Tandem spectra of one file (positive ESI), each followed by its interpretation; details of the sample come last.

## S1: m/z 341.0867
- 147.0442; 1000 C9H7O2+ loss of C6H10O7
- 263.0550; 320 C13H11O6+ loss of C2H6O3
- 123.0444; 254 C7H7O2+
- 119.0495; 238 C8H7O+
- 217.0503; 197 C12H9O4+ loss of C3H8O5
- 69.0499; 188
- 189.0549; 157 C11H9O3+ loss of C4H8O6
- 165.0550; 86 C9H9O3+ loss of C6H8O6
- 161.0596; 72 C10H9O2+ loss of C5H8O7
- 73.0475; 70
- 179.0347; 69 C9H7O4+ loss of C6H10O5
- 107.0496; 68 C7H7O+
- 133.0650; 65 C9H9O+
- 187.0399; 64 C11H7O3+ loss of C4H10O6
-> C15H17O9+; most likely C15H16O9 as [M+H]+. No structure assigned. (p = 0.92). Collision energy 27.5.

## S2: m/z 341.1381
- 137.0598; 1000 C8H9O2+
- 291.1014; 432 C19H15O3+ loss of CH6O2
- 175.0755; 277 C11H11O2+ loss of C9H10O3
- 271.0968; 244 C16H15O4+ loss of C4H6O
- 86.0972; 236
- 323.1283; 206 C20H19O4+ loss of H2O
- 248.0832; 190 C17H12O2+•
- 341.1374; 186 C20H21O5+ precursor
- 231.0808; 180 C17H11O+ loss of C3H10O4
- 263.1071; 175 C18H15O2+ loss of C2H6O3
- 187.0755; 173 C12H11O2+ loss of C8H10O3
- 211.0758; 152 C14H11O2+ loss of C6H10O3
- 203.0860; 135 C16H11+ loss of C4H10O5
- 177.0546; 129 C10H9O3+ loss of C10H12O2
-> Level 4: C20H21O5+. Collision energy 27.5.

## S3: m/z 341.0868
- 179.0340; 1000 C9H7O4+ loss of C6H10O5
- 123.0443; 106 C7H7O2+
- 133.0286; 86 C8H5O2+
- 151.0391; 41 C8H7O3+ loss of C7H10O6
- 180.0373; 36
- 85.0291; 22 C4H5O2+
- 135.0443; 22 C8H7O2+
- 137.0598; 19
- 91.0584; 15
- 323.1252; 12
- 69.0343; 11 C4H5O+
-> C15H16O9, seen as [M+H]+. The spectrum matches Esculin, c1(=O)ccc2cc(OC3OC(CO)C(O)C(O)C3O)c(O)cc2o1 (MSI level 2). Could also be Cichoriin (O=c1ccc2cc(O)c(OC3OC(CO)C(O)C(O)C3O)cc2o1). Compound class: Coumarins and derivatives. Collision energy 27.5.

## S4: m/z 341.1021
- 341.1020; 1000 C19H17O6+ precursor
- 309.0760; 534 C18H13O5+ loss of CH4O
- 55.0188; 514 C3H3O+
- 189.0548; 426 C11H9O3+ loss of C8H8O3
- 253.0860; 418 C16H13O3+ loss of C3H4O3
- 281.0812; 362 C17H13O4+ loss of C2H4O2
- 323.0918; 319 C19H15O5+ loss of H2O
- 263.0703; 273 C17H11O3+ loss of C2H6O3
- 161.0598; 263 C10H9O2+ loss of C9H8O4
- 255.0657; 240 C15H11O4+ loss of C4H6O2
- 201.0552; 224 C12H9O3+ loss of C7H8O3
- 227.0702; 223 C14H11O3+ loss of C5H6O3
- 267.0653; 220 C16H11O4+ loss of C3H6O2
- 313.1060; 215
-> Ion formula C19H17O6+; adduct and structure open. (p = 1.00). Collision energy 27.5.

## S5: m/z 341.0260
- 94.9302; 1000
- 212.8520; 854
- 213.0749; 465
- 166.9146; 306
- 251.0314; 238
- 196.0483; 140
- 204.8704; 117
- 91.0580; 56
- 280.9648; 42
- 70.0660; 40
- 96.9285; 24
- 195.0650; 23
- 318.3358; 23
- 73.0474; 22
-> No annotation. Collision energy 27.5.

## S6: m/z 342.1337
- 177.0547; 1000 C10H9O3+ loss of C9H11NO2
- 145.0285; 618 C9H5O2+ loss of C10H15NO3
- 117.0339; 292 C8H5O+
- 89.0392; 100 C7H5+
- 149.0598; 93 C9H9O2+ loss of C10H11NO3
- 175.0756; 69 C11H11O2+ loss of C8H9NO3
- 218.0813; 60 C12H12NO3+ loss of C7H8O2
- 178.0582; 39
- 134.0365; 21
- 160.0522; 21
- 342.1339; 21 C19H20NO5+ precursor
- 107.0495; 19
- 146.0318; 18
- 115.0547; 17
-> Ion formula C19H20NO5+; adduct and structure open. (p = 1.00). Collision energy 27.5.

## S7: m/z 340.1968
- 143.1068; 1000 C8H15O2+ loss of C6H15NO6
- 83.0862; 912 C6H11+
- 97.1018; 443 C7H13+
- 55.0551; 256 C4H7+
- 125.0964; 198 C8H13O+
- 161.1176; 191 C8H17O3+ loss of C6H13NO5
- 311.1289; 130
- 137.0599; 126 C8H9O2+
- 187.0760; 112 C12H11O2+ loss of C2H19NO6
- 69.0343; 87 C4H5O+
- 279.0999; 80
- 73.0478; 76
- 109.0290; 71 C6H5O2+
- 309.1135; 71
-> C14H30NO8+; most likely C14H26O8 as [M+NH4]+. No structure assigned. Class: Fatty Acyls. (p = 0.96). Collision energy 27.5.

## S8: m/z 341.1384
- 137.0599; 1000 C8H9O2+
- 187.0756; 561 C12H11O2+ loss of C8H10O3
- 323.1276; 410 C20H19O4+ loss of H2O
- 217.0862; 341 C13H13O3+ loss of C7H8O2
- 291.1018; 337 C19H15O3+ loss of CH6O2
- 311.1276; 251 C19H19O4+ loss of CH2O
- 189.0913; 215 C12H13O2+ loss of C8H8O3
- 248.0831; 195 C17H12O2+•
- 279.1009; 190
- 174.0676; 183 C11H10O2+•
- 271.0963; 173 C16H15O4+ loss of C4H6O
- 263.1060; 165
- 203.0856; 140 C16H11+ loss of C4H10O5
- 219.0805; 137 C16H11O+ loss of C4H10O4
-> Ion formula C20H21O5+; adduct and structure open. (p = 1.00). Collision energy 27.5.

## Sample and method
Source given for the study: Persicaria chinensis
Instrument: Q Exactive
Dataset: Reference metabolome of Persicaria chinensis, several tissues, redundant spectra removed
